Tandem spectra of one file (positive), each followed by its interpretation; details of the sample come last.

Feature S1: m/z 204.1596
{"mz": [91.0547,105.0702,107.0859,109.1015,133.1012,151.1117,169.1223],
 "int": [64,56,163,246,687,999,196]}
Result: Ion formula C10H22NO3+; adduct and structure open. (p = 1.00). It comes off at 3.7 min.
Annotated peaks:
- 91.0547 C7H7+
- 105.0702 C8H9+ (loss of C2H13NO3)
- 107.0859 C8H11+ (loss of C2H11NO3)
- 109.1015 C8H13+ (loss of C2H9NO3)
- 133.1012 C10H13+ (loss of H9NO3)
- 151.1117 C10H15O+ (loss of 2 H2O + NH3)
- 169.1223 C10H17O2+ (loss of H2O + NH3)

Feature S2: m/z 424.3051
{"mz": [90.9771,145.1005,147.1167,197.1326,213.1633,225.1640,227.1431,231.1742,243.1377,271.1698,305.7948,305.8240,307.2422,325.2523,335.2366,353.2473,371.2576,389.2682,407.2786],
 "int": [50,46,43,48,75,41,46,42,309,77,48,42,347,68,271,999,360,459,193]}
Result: 3-alpha-7-beta-12-keto, CC(CCC(=O)O)C1CCC2C3C(O)CC4CC(O)CCC4(C)C3CC(=O)C12C or a close isomer (C24H38O5, [M+NH4]+). Class: Steroids and steroid derivatives. (p = 0.93). It comes off at 5.7 min.
Annotated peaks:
- 145.1005 C11H13+
- 147.1167 C11H15+
- 197.1326 C15H17+
- 213.1633 C16H21+
- 225.1640 C17H21+
- 227.1431 C16H19O+
- 231.1742 C16H23O+
- 307.2422 C23H31+
- 325.2523 C23H33O+ (loss of CH9NO4)
- 335.2366 C24H31O+ (loss of H11NO4)
- 353.2473 C24H33O2+ (loss of H9NO3)
- 371.2576 C24H35O3+ (loss of 2 H2O + NH3)
- 389.2682 C24H37O4+ (loss of H2O + NH3)
- 407.2786 C24H39O5+ (loss of NH3)
Possible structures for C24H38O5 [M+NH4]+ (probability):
- 3-alpha-7-beta-12-keto, CC(CCC(=O)O)C1CCC2C3C(O)CC4CC(O)CCC4(C)C3CC(=O)C12C 0.45
- something else 0.55

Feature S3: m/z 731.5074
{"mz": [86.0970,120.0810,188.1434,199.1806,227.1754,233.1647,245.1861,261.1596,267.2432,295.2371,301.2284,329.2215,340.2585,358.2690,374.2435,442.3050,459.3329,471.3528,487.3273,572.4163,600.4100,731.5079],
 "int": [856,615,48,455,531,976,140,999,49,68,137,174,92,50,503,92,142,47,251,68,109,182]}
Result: Ion C39H67N6O7+, likely [M+H]+ of C39H66N6O7; structure open. Class: Carboxylic acids and derivatives. (p = 0.98). It comes off at 5.7 min.
Annotated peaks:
- 86.0970 C5H12N+
- 120.0810 C8H10N+
- 188.1434 C13H18N+
- 199.1806 C11H23N2O+
- 227.1754 C12H23N2O2+
- 233.1647 C14H21N2O+
- 245.1861 C12H25N2O3+
- 261.1596 C15H21N2O2+
- 267.2432 C16H31N2O+
- 301.2284 C19H29N2O+
- 374.2435 C21H32N3O3+
- 487.3273 C27H43N4O4+
- 572.4163 C32H54N5O4+
- 600.4100 C33H54N5O5+
- 731.5079 C39H67N6O7+ (precursor)

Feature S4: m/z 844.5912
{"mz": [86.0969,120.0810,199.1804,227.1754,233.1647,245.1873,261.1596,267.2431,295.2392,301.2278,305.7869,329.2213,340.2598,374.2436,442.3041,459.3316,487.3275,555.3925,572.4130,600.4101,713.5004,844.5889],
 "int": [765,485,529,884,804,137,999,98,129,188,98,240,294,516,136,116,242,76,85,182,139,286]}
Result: Ion C45H78N7O8+, likely [M+H]+ of C45H77N7O8; structure open. (p = 0.96). It comes off at 6.0 min.
Annotated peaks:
- 86.0969 C5H12N+
- 120.0810 C8H10N+
- 199.1804 C11H23N2O+
- 227.1754 C12H23N2O2+
- 233.1647 C14H21N2O+
- 245.1873 C12H25N2O3+
- 261.1596 C15H21N2O2+
- 267.2431 C16H31N2O+
- 295.2392 C17H31N2O2+
- 301.2278 C19H29N2O+
- 340.2598 C18H34N3O3+
- 374.2436 C21H32N3O3+
- 442.3041 C21H40N5O5+
- 572.4130 C27H54N7O6+
- 844.5889 C45H78N7O8+ (precursor)
Possible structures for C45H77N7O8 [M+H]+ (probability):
- CCC(C)C(N)C(=O)NC(CC(C)C)C(=O)NC(Cc1ccccc1)C(=O)NC(CC(C)C)C(=O)NC(CC(C)C)C(=O)NC(CC(C)C)C(=O)NC(CC(C)C)C(=O)O 0.25
- CC(C)CC(N)C(=O)NC(Cc1ccccc1)C(=O)NC(CC(C)C)C(=O)NC(CC(C)C)C(=O)NC(CC(C)C)C(=O)NC(CC(C)C)C(=O)NC(CC(C)C)C(=O)O (in silico) 0.04
- CC(C)CC(N)C(=O)NC(CC(C)C)C(=O)NC(Cc1ccccc1)C(=O)NC(CC(C)C)C(=O)NC(CC(C)C)C(=O)NC(CC(C)C)C(=O)NC(CC(C)C)C(=O)O (in silico) 0.03
- something else 0.68

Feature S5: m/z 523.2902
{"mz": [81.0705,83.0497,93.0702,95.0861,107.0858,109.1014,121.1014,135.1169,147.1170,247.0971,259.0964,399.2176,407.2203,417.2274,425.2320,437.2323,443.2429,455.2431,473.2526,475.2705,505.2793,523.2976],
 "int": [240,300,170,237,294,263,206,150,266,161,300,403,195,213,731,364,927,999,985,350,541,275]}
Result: Ion formula C28H43O9+; adduct and structure open. (p = 0.99). It comes off at 6.1 min.
Annotated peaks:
- 81.0705 C6H9+
- 83.0497 C5H7O+
- 93.0702 C7H9+
- 95.0861 C7H11+
- 107.0858 C8H11+
- 109.1014 C8H13+
- 121.1014 C9H13+
- 135.1169 C10H15+
- 147.1170 C11H15+
- 247.0971 C14H15O4+
- 259.0964 C15H15O4+
- 407.2203 C26H31O4+
- 417.2274 C24H33O6+
- 425.2320 C26H33O5+ (loss of C2H10O4)
- 437.2323 C27H33O5+ (loss of CH10O4)
- 443.2429 C26H35O6+ (loss of C2H8O3)
- 455.2431 C27H35O6+ (loss of CH8O3)
- 473.2526 C27H37O7+ (loss of CH6O2)
- 475.2705 C27H39O7+ (loss of CH4O2)
- 505.2793 C28H41O8+ (loss of H2O)

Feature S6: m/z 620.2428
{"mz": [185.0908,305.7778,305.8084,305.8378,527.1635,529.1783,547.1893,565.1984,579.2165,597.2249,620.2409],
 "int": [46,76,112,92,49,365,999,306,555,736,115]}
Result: No annotation. It comes off at 6.3 min.

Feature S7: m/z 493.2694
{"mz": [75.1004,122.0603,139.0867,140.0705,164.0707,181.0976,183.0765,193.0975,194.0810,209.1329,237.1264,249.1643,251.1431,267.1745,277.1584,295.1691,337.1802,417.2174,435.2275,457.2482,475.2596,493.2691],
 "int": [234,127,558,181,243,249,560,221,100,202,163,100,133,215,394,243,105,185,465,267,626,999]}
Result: Ion formula C29H37N2O5+; adduct and structure open. (p = 1.00). It comes off at 6.3 min.
Annotated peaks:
- 122.0603 C7H8NO+
- 139.0867 C7H11N2O+
- 140.0705 C7H10NO2+
- 164.0707 C9H10NO2+
- 181.0976 C9H13N2O2+
- 183.0765 C8H11N2O3+
- 193.0975 C10H13N2O2+
- 194.0810 C10H12NO3+
- 209.1329 C16H17+
- 249.1643 C19H21+
- 251.1431 C18H19O+
- 267.1745 C19H23O+
- 277.1584 C20H21O+
- 295.1691 C20H23O2+
- 337.1802 C22H25O3+
- 417.2174 C26H29N2O3+ (loss of C3H8O2)
- 435.2275 C26H31N2O4+ (loss of C3H6O)
- 457.2482 C29H33N2O3+ (loss of 2 H2O)
- 475.2596 C29H35N2O4+ (loss of H2O)
- 493.2691 C29H37N2O5+ (precursor)

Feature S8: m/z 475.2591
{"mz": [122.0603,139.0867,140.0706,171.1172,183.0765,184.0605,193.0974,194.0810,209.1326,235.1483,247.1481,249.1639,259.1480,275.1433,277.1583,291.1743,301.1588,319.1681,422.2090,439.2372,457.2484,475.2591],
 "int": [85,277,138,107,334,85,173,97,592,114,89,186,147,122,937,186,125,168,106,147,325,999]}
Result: Ion formula C29H35N2O4+; adduct and structure open. (p = 0.99) May be an in-source fragment of S7. It comes off at 6.3 min.
Annotated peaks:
- 122.0603 C7H8NO+
- 139.0867 C7H11N2O+
- 140.0706 C7H10NO2+
- 171.1172 C13H15+
- 183.0765 C8H11N2O3+
- 184.0605 C8H10NO4+
- 193.0974 C10H13N2O2+
- 194.0810 C10H12NO3+
- 209.1326 C16H17+
- 235.1483 C18H19+
- 247.1481 C19H19+
- 249.1639 C19H21+
- 259.1480 C20H19+
- 275.1433 C20H19O+
- 277.1583 C20H21O+
- 291.1743 C21H23O+
- 301.1588 C22H21O+
- 319.1681 C22H23O2+
- 439.2372 C29H31N2O2+ (loss of 2 H2O)
- 457.2484 C29H33N2O3+ (loss of H2O)
- 475.2591 C29H35N2O4+ (precursor)

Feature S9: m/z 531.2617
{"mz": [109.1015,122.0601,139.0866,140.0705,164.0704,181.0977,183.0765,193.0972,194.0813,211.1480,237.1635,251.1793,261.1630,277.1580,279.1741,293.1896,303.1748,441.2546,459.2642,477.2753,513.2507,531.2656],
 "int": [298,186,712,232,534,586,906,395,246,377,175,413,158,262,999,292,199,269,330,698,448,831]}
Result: Ion C29H40ClN2O5+, likely [M+H]+ of C29H39ClN2O5; structure open. Class: Prenol lipids. (p = 0.92). It comes off at 6.7 min.
Annotated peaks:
- 109.1015 C8H13+
- 122.0601 C7H8NO+
- 139.0866 C7H11N2O+
- 140.0705 C7H10NO2+
- 164.0704 C9H10NO2+
- 181.0977 C9H13N2O2+
- 183.0765 C8H11N2O3+
- 193.0972 C10H13N2O2+
- 194.0813 C10H12NO3+
- 211.1480 C16H19+
- 237.1635 C18H21+
- 251.1793 C19H23+
- 279.1741 C20H23O+
- 303.1748 C22H23O+
- 477.2753 C29H37N2O4+ (loss of H3ClO)
- 513.2507 C29H38ClN2O4+ (loss of H2O)
- 531.2656 C29H40ClN2O5+ (precursor)
Possible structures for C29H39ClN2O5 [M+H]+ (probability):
- capsimycin D, CCC1C(C)CC2C3CC4C=CC(=O)C5=C(O)C(CCCNC(=O)C=CCC4C3C(O)C(Cl)C12)NC5=O 0.25
- pactamide F, CCC1CC2CC3C4CC=CC(=O)NCCCC5NC(=O)C(=C5O)C(=O)C=CC4CCC3C2C1(O)CCl 0.12
- something else 0.63

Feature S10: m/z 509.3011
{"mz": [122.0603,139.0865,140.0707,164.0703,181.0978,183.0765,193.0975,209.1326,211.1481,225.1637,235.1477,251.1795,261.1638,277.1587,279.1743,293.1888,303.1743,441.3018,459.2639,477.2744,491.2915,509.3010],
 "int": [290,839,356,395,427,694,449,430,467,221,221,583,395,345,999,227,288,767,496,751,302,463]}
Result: C30H41N2O5+ fits the precursor and fragments; [M+H]+ of C30H40N2O5. Structure not assigned. It comes off at 6.7 min.
Annotated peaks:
- 122.0603 C7H8NO+
- 139.0865 C7H11N2O+
- 140.0707 C7H10NO2+
- 164.0703 C9H10NO2+
- 181.0978 C9H13N2O2+
- 183.0765 C8H11N2O3+
- 193.0975 C10H13N2O2+
- 209.1326 C16H17+
- 211.1481 C16H19+
- 225.1637 C17H21+
- 235.1477 C18H19+
- 251.1795 C19H23+
- 261.1638 C20H21+
- 277.1587 C20H21O+
- 279.1743 C20H23O+
- 303.1743 C22H23O+
- 441.3018 C28H41O4+ (loss of C2N2O)
- 459.2639 C29H35N2O3+ (loss of CH6O2)
- 477.2744 C29H37N2O4+ (loss of CH4O)
- 491.2915 C30H39N2O4+ (loss of H2O)
- 509.3010 C30H41N2O5+ (precursor)

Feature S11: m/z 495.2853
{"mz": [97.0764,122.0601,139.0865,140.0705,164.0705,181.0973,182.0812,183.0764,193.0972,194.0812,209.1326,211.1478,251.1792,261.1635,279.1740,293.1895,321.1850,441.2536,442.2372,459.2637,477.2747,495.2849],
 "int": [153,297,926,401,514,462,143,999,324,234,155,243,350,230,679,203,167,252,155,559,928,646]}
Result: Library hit: CCC1C(C)CC2C3CC4=CCC(=O)c5c(O)[nH]c(c5O)CCCNC(=O)C=CCC4C3C3OC3C12; C29H38N2O5; [M+H]+. A positional isomer or stereoisomer could give the same spectrum. It comes off at 6.7 min.
Annotated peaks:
- 97.0764 C5H9N2+
- 122.0601 C7H8NO+
- 139.0865 C7H11N2O+
- 140.0705 C7H10NO2+
- 164.0705 C9H10NO2+
- 181.0973 C9H13N2O2+
- 182.0812 C9H12NO3+
- 183.0764 C8H11N2O3+
- 193.0972 C10H13N2O2+
- 194.0812 C10H12NO3+
- 209.1326 C16H17+
- 211.1478 C16H19+
- 251.1792 C19H23+
- 261.1635 C20H21+
- 279.1740 C20H23O+
- 293.1895 C21H25O+
- 321.1850 C22H25O2+
- 441.2536 C29H33N2O2+ (loss of 3 H2O)
- 442.2372 C29H32NO3+ (loss of 2 H2O + NH3)
- 459.2637 C29H35N2O3+ (loss of 2 H2O)
- 477.2747 C29H37N2O4+ (loss of H2O)
- 495.2849 C29H39N2O5+ (precursor)

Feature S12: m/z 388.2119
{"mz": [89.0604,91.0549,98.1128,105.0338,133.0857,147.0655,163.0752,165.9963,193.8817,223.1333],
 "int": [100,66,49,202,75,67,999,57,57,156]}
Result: Ion formula C22H30NO5+; adduct and structure open. (p = 0.96). It comes off at 6.7 min.
Annotated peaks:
- 91.0549 C7H7+
- 105.0338 C7H5O+
- 147.0655 C6H11O4+
- 163.0752 C10H11O2+
- 223.1333 C13H19O3+

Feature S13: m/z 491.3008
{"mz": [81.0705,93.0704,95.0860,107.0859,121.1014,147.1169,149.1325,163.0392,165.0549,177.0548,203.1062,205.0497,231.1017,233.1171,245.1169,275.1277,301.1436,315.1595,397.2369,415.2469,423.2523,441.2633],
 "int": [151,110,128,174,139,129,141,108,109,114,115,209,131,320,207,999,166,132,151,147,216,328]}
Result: Ion formula C28H43O7+; adduct and structure open. (p = 0.96). It comes off at 6.8 min.
Annotated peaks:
- 81.0705 C6H9+
- 93.0704 C7H9+
- 95.0860 C7H11+
- 107.0859 C8H11+
- 121.1014 C9H13+
- 147.1169 C11H15+
- 149.1325 C11H17+
- 163.0392 C9H7O3+
- 165.0549 C9H9O3+
- 177.0548 C10H9O3+
- 203.1062 C13H15O2+
- 205.0497 C11H9O4+
- 231.1017 C14H15O3+
- 233.1171 C14H17O3+
- 245.1169 C15H17O3+
- 275.1277 C16H19O4+
- 301.1436 C18H21O4+
- 315.1595 C19H23O4+
- 397.2369 C25H33O4+ (loss of C3H10O3)
- 415.2469 C25H35O5+ (loss of C3H8O2)
- 423.2523 C27H35O4+ (loss of CH8O3)
- 441.2633 C27H37O5+ (loss of CH6O2)

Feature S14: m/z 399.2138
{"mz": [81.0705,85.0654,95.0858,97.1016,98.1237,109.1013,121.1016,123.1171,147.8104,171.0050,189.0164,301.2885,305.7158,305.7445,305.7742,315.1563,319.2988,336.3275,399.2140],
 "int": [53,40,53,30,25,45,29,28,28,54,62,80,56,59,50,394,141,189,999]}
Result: Ion C22H32NaO5+, likely [M+Na]+ of C22H32O5; structure open. Class: Benzene and substituted derivatives. (p = 0.94). It comes off at 7.0 min.
Annotated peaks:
- 81.0705 C6H9+
- 85.0654 C5H9O+
- 95.0858 C7H11+
- 97.1016 C7H13+
- 109.1013 C8H13+
- 121.1016 C9H13+
- 123.1171 C9H15+
- 189.0164 C8H6NaO4+
- 315.1563 C17H24NaO4+ (loss of C5H8O)
- 399.2140 C22H32NaO5+ (precursor)
Possible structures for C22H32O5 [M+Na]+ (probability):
- 1-O-nonyl 2-O-(oxolan-2-ylmethyl) benzene-1,2-dicarboxylate, CCCCCCCCCOC(=O)c1ccccc1C(=O)OCC1CCCO1 0.46
- something else 0.54

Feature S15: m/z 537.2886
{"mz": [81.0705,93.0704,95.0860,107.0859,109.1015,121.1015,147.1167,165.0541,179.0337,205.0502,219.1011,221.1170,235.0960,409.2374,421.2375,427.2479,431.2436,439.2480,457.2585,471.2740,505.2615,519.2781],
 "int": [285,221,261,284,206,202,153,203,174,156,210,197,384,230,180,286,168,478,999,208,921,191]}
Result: Ion C29H45O7S+, likely [M+H]+ of C29H44O7S; structure open. (p = 0.91). It comes off at 7.0 min.
Annotated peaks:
- 81.0705 C6H9+
- 93.0704 C7H9+
- 95.0860 C7H11+
- 107.0859 C8H11+
- 109.1015 C8H13+
- 121.1015 C9H13+
- 147.1167 C11H15+
- 165.0541 C9H9O3+
- 179.0337 C9H7O4+
- 205.0502 C11H9O4+
- 219.1011 C13H15O3+
- 221.1170 C13H17O3+
- 235.0960 C13H15O4+
- 409.2374 C26H33O4+
- 421.2375 C27H33O4+
- 427.2479 C26H35O5+
- 431.2436 C25H35O6+
- 439.2480 C27H35O5+ (loss of C2H10O2S)
- 457.2585 C27H37O6+ (loss of C2H8OS)
- 471.2740 C28H39O6+ (loss of CH6OS)
- 505.2615 C28H41O6S+ (loss of CH4O)
- 519.2781 C29H43O6S+ (loss of H2O)

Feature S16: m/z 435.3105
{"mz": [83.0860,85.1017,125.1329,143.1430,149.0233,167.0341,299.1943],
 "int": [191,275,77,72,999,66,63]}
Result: Ion formula probably C26H43O5+. This ion alone may not settle the call. (p = 0.66). It comes off at 7.2 min.
Annotated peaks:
- 83.0860 C6H11+
- 85.1017 C6H13+
- 125.1329 C9H17+
- 143.1430 C9H19O+
- 149.0233 C8H5O3+
- 167.0341 C8H7O4+

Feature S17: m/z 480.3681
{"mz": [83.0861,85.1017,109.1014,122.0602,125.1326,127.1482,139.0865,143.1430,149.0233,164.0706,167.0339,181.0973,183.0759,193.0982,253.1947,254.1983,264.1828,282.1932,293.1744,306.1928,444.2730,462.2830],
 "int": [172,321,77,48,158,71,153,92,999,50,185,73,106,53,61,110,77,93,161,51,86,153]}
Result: Ion C28H50NO5+, likely [M+NH4]+ of C28H46O5; structure open. (p = 0.91). It comes off at 7.2 min.
Annotated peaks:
- 83.0861 C6H11+
- 85.1017 C6H13+
- 109.1014 C8H13+
- 125.1326 C9H17+
- 127.1482 C9H19+
- 143.1430 C9H19O+
- 149.0233 C8H5O3+
- 164.0706 C9H10NO2+
- 167.0339 C8H7O4+
- 253.1947 C19H25+
- 293.1744 C17H25O4+

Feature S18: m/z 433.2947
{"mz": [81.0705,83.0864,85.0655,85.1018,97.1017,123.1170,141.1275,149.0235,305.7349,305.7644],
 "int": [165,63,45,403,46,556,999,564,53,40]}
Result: Ion C26H41O5+, likely [M+H]+ of C26H40O5; structure open. Class: Benzene and substituted derivatives. (p = 0.83). It comes off at 7.3 min.
Annotated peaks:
- 81.0705 C6H9+
- 83.0864 C6H11+
- 85.0655 C5H9O+
- 85.1018 C6H13+
- 97.1017 C7H13+
- 123.1170 C9H15+
- 141.1275 C9H17O+
- 149.0235 C8H5O3+

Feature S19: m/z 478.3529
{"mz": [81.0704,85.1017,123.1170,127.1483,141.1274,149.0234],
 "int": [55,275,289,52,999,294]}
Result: Ion formula probably C28H48NO5+. (p = 0.81). It comes off at 7.3 min.
Annotated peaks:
- 81.0704 C6H9+
- 85.1017 C6H13+
- 123.1170 C9H15+
- 127.1483 C9H19+
- 141.1274 C9H17O+
- 149.0234 C8H5O3+

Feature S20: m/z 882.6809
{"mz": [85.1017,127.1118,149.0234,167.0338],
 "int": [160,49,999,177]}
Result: No confident match or formula. It comes off at 7.3 min.

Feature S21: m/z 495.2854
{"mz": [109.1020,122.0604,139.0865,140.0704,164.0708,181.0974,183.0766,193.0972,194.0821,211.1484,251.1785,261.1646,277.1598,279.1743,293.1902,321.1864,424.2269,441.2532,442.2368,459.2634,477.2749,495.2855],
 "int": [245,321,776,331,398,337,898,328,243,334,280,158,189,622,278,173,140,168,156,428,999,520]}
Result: [M+H]+ of C29H38N2O5; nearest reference C1=CC(=O)NCCCc2[nH]c(O)c(c2O)C(=O)CC=C2CC3C4CC(C)C(CC)C4C4OC4C3C2C1, or a close isomer. It comes off at 8.9 min.
Annotated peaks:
- 109.1020 C8H13+
- 122.0604 C7H8NO+
- 139.0865 C7H11N2O+
- 140.0704 C7H10NO2+
- 164.0708 C9H10NO2+
- 181.0974 C9H13N2O2+
- 183.0766 C8H11N2O3+
- 193.0972 C10H13N2O2+
- 194.0821 C10H12NO3+
- 211.1484 C16H19+
- 261.1646 C20H21+
- 279.1743 C20H23O+
- 293.1902 C21H25O+
- 321.1864 C22H25O2+
- 441.2532 C29H33N2O2+ (loss of 3 H2O)
- 442.2368 C29H32NO3+ (loss of 2 H2O + NH3)
- 459.2634 C29H35N2O3+ (loss of 2 H2O)
- 477.2749 C29H37N2O4+ (loss of H2O)
- 495.2855 C29H39N2O5+ (precursor)

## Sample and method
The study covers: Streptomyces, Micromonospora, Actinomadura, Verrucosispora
MS platform: Q Exactive
This injection: material: bacterial culture crude extract; extract: ethyl acetate; strain: PTE-065; time: 7 days; method: Q Exactive, C18, positive mode; medium: medium A1
Project: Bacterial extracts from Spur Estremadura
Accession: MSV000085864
